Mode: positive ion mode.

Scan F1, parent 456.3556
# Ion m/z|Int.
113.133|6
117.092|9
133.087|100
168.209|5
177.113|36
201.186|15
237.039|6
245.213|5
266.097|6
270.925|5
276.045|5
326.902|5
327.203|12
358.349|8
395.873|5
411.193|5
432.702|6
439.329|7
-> Fragments: 201.186 C12H25O2+, 177.113 C8H17O4+, 133.087 C6H13O3+. C22H50NO8+; most likely C22H46O8 as [M+NH4]+. No structure assigned. Class: Organooxygen compounds. Confidence 0.96. tR 4.6 min.
Ranked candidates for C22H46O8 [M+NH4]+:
30% CCCCCCCCOCCOCCOCCOCCOCCOCCOCCO
4% CCCCC(CC)COCCOCCOCCOCCOCCOCCOCCO
66% other

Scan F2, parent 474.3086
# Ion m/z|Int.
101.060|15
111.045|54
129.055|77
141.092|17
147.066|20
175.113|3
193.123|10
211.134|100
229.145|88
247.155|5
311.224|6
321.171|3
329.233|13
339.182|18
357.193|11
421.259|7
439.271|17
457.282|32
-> Composition C24H44NO8+; not identified further. Confidence 0.97. tR 4.8 min.

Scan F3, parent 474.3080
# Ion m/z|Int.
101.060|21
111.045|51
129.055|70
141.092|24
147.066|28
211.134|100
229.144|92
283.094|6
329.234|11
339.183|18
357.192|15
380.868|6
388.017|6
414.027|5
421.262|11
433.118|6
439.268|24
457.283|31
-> Composition C24H44NO8+; not identified further. Confidence 0.97. tR 5.1 min.

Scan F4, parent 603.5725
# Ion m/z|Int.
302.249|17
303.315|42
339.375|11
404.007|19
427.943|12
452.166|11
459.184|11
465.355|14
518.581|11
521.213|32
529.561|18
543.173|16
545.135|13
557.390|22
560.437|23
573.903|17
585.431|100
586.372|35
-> Unknown. tR 5.2 min.

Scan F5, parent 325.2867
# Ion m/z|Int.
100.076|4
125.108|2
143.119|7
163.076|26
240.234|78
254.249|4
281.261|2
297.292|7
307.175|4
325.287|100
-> Composition C19H37N2O2+; not identified further. Confidence 0.98. tR 5.6 min.

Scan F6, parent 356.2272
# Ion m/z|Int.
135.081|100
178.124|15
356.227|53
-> Best ion formula, uncertain: C19H34NO3S+. Confidence 0.75. tR 5.7 min.

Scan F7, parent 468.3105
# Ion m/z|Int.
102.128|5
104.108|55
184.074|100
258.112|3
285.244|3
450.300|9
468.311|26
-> Fragments are those of a lysophosphatidylcholine. Mass fits LPC 14:0, C22H46NO7P, as [M+H]+. tR 6.4 min.

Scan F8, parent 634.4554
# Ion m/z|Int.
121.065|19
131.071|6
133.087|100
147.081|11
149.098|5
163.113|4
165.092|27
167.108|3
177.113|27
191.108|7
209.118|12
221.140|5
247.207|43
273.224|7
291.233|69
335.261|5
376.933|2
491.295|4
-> Assigned ions: 291.233 C19H31O2+, 133.087 C6H13O3+. [M+NH4]+ of C33H60O10: Nonoxynol-9, CCCCCCCCCc1ccc(OCCOCCOCCOCCOCCOCCOCCOCCOCCO)cc1, or an isomer much like it. Class: Phenol ethers. Confidence 1.00. tR 6.6 min.
Ranked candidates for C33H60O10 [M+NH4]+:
38% Nonoxynol-9, CCCCCCCCCc1ccc(OCCOCCOCCOCCOCCOCCOCCOCCOCCO)cc1
6% CCC(C)CC(C)(CC)c1ccc(OCCOCCOCCOCCOCCOCCOCCOCCOCCO)cc1
5% CCC(C)CCC(CC)c1ccc(OCCOCCOCCOCCOCCOCCOCCOCCOCCO)cc1
4% CCCCCCC(C)(C)c1ccc(OCCOCCOCCOCCOCCOCCOCCOCCOCCO)cc1
47% other

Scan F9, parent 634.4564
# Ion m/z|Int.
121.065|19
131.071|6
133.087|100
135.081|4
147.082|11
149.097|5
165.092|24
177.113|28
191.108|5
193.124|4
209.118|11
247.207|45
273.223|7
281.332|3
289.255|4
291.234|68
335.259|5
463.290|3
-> [M+NH4]+ of C33H60O10: Nonoxynol-9, CCCCCCCCCc1ccc(OCCOCCOCCOCCOCCOCCOCCOCCOCCO)cc1, or an isomer much like it. Class: Phenol ethers. Confidence 1.00. tR 7.0 min.
Ranked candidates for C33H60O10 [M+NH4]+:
38% Nonoxynol-9, CCCCCCCCCc1ccc(OCCOCCOCCOCCOCCOCCOCCOCCOCCO)cc1
6% CCC(C)CC(C)(CC)c1ccc(OCCOCCOCCOCCOCCOCCOCCOCCOCCO)cc1
5% CCC(C)CCC(CC)c1ccc(OCCOCCOCCOCCOCCOCCOCCOCCOCCO)cc1
4% CCCCCCC(C)(C)c1ccc(OCCOCCOCCOCCOCCOCCOCCOCCOCCO)cc1
47% other

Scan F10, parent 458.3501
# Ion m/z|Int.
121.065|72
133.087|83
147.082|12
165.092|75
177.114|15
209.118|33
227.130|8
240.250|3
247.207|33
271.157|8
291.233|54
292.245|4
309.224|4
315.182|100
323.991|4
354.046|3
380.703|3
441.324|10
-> C25H48NO6+; most likely C25H44O6 as [M+NH4]+. No structure assigned. Class: Benzene and substituted derivatives. Confidence 1.00. tR 7.1 min.
Ranked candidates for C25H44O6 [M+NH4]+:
43% CCCCCCC(C)(C)c1ccc(OCCOCCOCCOCCOCCO)cc1
11% CCCCCCCCCc1ccc(OCCOCCOCCOCCOCCO)cc1
4% CCCCCC(C)(CC)c1ccc(OCCOCCOCCOCCOCCO)cc1
4% CCC(C)CCC(CC)c1ccc(OCCOCCOCCOCCOCCO)cc1
38% other

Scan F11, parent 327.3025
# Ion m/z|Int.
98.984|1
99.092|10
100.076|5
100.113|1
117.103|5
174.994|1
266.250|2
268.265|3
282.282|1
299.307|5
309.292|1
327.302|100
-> C19H39N2O2+; most likely C19H38N2O2 as [M+H]+. No structure assigned. Confidence 0.95. tR 7.2 min.
Ranked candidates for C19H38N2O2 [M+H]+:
7% CCCCCCCCCCCCCC(=O)NCCCCNC=O (in silico)
3% CCCCCCCCCCCCCC(=O)NCCCNC(C)=O (in silico)
3% CCCCCCCCCCCCCC(=O)NCCCN(C)C=O (in silico)
87% other

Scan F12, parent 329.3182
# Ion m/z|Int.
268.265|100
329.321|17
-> Composition C19H41N2O2+; not identified further. Confidence 0.95. tR 7.2 min.
Ranked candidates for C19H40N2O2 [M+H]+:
37% N,N-dimethyl-3-(tetradecanoylamino)propan-1-amine oxide, CCCCCCCCCCCCCC(=O)NCCC[N+](C)(C)[O-]
63% other

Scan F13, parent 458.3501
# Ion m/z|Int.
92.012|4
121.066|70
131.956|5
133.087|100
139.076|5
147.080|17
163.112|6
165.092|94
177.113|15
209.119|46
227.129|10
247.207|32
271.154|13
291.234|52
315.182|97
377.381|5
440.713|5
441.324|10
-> Peaks explained: 315.182 C16H27O6+, 165.092 C10H13O2+, 121.066 C8H9O+. C25H48NO6+; most likely C25H44O6 as [M+NH4]+. No structure assigned. Class: Benzene and substituted derivatives. Confidence 1.00. tR 7.4 min.
Ranked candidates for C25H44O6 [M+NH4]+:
43% CCCCCCC(C)(C)c1ccc(OCCOCCOCCOCCOCCO)cc1
11% CCCCCCCCCc1ccc(OCCOCCOCCOCCOCCO)cc1
4% CCCCCC(C)(CC)c1ccc(OCCOCCOCCOCCOCCO)cc1
4% CCC(C)CCC(CC)c1ccc(OCCOCCOCCOCCOCCO)cc1
38% other

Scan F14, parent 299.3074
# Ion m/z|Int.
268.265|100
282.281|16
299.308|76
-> C18H39N2O+; most likely C18H38N2O as [M+H]+. No structure assigned. Confidence 1.00. tR 7.4 min.
Ranked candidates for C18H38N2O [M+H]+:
42% N-[3-(methylamino)propyl]tetradecanamide, CCCCCCCCCCCCCC(=O)NCCCNC
58% other

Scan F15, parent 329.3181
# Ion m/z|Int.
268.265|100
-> Composition C19H41N2O2+; not identified further. Confidence 0.94. tR 7.6 min.
Ranked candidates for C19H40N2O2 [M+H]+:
37% N,N-dimethyl-3-(tetradecanoylamino)propan-1-amine oxide, CCCCCCCCCCCCCC(=O)NCCC[N+](C)(C)[O-]
63% other

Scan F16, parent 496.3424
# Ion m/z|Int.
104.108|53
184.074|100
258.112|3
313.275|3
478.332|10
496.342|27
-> Fragments are those of a lysophosphatidylcholine. Mass fits LPC 16:0, C24H50NO7P, as [M+H]+. Branching and the place of the chain on the backbone are not determined. tR 7.6 min.

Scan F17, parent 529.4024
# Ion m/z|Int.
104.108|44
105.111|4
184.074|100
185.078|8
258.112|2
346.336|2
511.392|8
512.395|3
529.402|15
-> The ion is best explained as C32H53N2O4+. tR 8.0 min.

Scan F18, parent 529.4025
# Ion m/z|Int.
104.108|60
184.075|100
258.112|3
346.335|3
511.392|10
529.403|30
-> Level 4: C32H53N2O4+. tR 8.0 min.

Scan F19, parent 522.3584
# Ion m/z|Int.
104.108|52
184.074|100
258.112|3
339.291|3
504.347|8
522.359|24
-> Level 3: LPC 18:1 | C26H52NO7P | [M+H]+. tR 8.1 min.

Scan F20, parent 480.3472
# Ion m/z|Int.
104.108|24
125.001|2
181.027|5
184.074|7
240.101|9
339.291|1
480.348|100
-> Composition C24H51NO6P+; not identified further. Class: Glycerophospholipids. Confidence 1.00. tR 8.3 min.

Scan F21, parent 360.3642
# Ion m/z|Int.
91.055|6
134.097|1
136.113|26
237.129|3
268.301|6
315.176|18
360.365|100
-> C25H46N+; most likely C25H46N as [M]+. No structure assigned. Class: Benzene and substituted derivatives. Confidence 1.00. tR 8.6 min.
Ranked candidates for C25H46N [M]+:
30% Cetalkonium, CCCCCCCCCCCCCCCC[N+](C)(C)Cc1ccccc1
15% benzyl-hexadecan-2-yl-dimethylazanium, CCCCCCCCCCCCCCC(C)[N+](C)(C)Cc1ccccc1
55% other

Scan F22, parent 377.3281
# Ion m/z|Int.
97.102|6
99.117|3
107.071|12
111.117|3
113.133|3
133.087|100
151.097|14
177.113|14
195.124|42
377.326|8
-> Main product ions: 195.124 C8H19O5+, 151.097 C6H15O4+. C21H45O5+; most likely C21H44O5 as [M+H]+. No structure assigned. Class: Organooxygen compounds. Confidence 0.99. tR 8.6 min.
Ranked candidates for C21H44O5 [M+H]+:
30% 2-[2-[2-(2-tridecoxyethoxy)ethoxy]ethoxy]ethanol, CCCCCCCCCCCCCOCCOCCOCCOCCO
6% 2-[2-[2-[2-(11-methyldodecoxy)ethoxy]ethoxy]ethoxy]ethanol, CC(C)CCCCCCCCCCOCCOCCOCCOCCO
64% other

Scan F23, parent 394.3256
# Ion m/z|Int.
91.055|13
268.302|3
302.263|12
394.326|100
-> C25H45ClN+; most likely C25H45ClN as [M]+. No structure assigned. Class: Benzene and substituted derivatives. Confidence 0.95. tR 9.3 min.
Ranked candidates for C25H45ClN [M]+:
25% benzyl-(16-chlorohexadecyl)-dimethylazanium, C[N+](C)(CCCCCCCCCCCCCCCCCl)Cc1ccccc1
4% benzyl-(1-chlorohexadecyl)-dimethylazanium, CCCCCCCCCCCCCCCC(Cl)[N+](C)(C)Cc1ccccc1
4% CCCCCCCCCCCCCCC(Cl)C[N+](C)(C)Cc1ccccc1 (in silico)
4% CCCCCCCCCCCCCCCC[N+](C)(CCl)Cc1ccccc1 (in silico)
63% other

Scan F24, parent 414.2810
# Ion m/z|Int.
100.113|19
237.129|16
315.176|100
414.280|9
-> C29H36NO+; most likely C29H35NO as [M+H]+. No structure assigned. Class: Benzene and substituted derivatives. Confidence 0.98. tR 9.5 min.

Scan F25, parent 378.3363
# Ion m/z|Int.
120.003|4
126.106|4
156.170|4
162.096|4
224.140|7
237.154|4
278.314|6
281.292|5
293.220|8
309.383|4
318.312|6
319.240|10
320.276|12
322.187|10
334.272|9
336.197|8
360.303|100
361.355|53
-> Composition C22H45NNaO2+; not identified further. This ion alone may not settle the call. Confidence 0.95. tR 10.6 min.

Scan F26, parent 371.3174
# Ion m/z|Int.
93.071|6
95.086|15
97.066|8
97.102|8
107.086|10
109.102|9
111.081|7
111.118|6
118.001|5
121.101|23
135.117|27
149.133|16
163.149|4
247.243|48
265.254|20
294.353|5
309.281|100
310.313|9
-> Fragment formulas: 309.281 C20H37O2+, 265.254 C18H33O+, 135.117 C10H15+, 121.101 C9H13+. C22H43O4+; most likely C22H42O4 as [M+H]+. No structure assigned. Confidence 0.98. tR 10.8 min.
Ranked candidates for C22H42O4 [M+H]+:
48% 2-(2-hydroxyethoxy)ethyl (Z)-octadec-9-enoate, CCCCCCCCC=CCCCCCCCC(=O)OCCOCCO
52% other

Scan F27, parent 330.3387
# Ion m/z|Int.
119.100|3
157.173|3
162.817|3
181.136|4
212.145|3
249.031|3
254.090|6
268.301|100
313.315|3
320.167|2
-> Composition C20H44NO2+; not identified further. Confidence 0.95. tR 10.9 min.

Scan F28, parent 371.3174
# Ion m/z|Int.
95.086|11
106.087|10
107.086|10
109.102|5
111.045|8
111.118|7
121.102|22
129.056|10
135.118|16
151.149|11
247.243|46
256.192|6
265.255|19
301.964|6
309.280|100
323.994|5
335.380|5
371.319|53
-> C22H43O4+; most likely C22H42O4 as [M+H]+. No structure assigned. Class: Fatty Acyls. Confidence 0.96. tR 11.2 min.
Ranked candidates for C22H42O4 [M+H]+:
48% 2-(2-hydroxyethoxy)ethyl (Z)-octadec-9-enoate, CCCCCCCCC=CCCCCCCCC(=O)OCCOCCO
52% other

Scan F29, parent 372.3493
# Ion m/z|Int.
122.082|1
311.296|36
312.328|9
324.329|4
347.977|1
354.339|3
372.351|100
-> C22H46NO3+; most likely C22H45NO3 as [M+H]+. No structure assigned. Confidence 0.74. tR 11.4 min.
Ranked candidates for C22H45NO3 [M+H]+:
17% N,N-bis(2-hydroxyethyl)octadecanamide, CCCCCCCCCCCCCCCCCC(=O)N(CCO)CCO
7% 2-(2-hydroxyethylamino)ethyl octadecanoate, CCCCCCCCCCCCCCCCCC(=O)OCCNCCO
76% other

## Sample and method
Organism or sample type: Homo sapiens
MS platform: LTQ Orbitrap Velos
Run details: treatment: GFP plasmid; material: cells; time: 48 h; strain: HEK293T
Study: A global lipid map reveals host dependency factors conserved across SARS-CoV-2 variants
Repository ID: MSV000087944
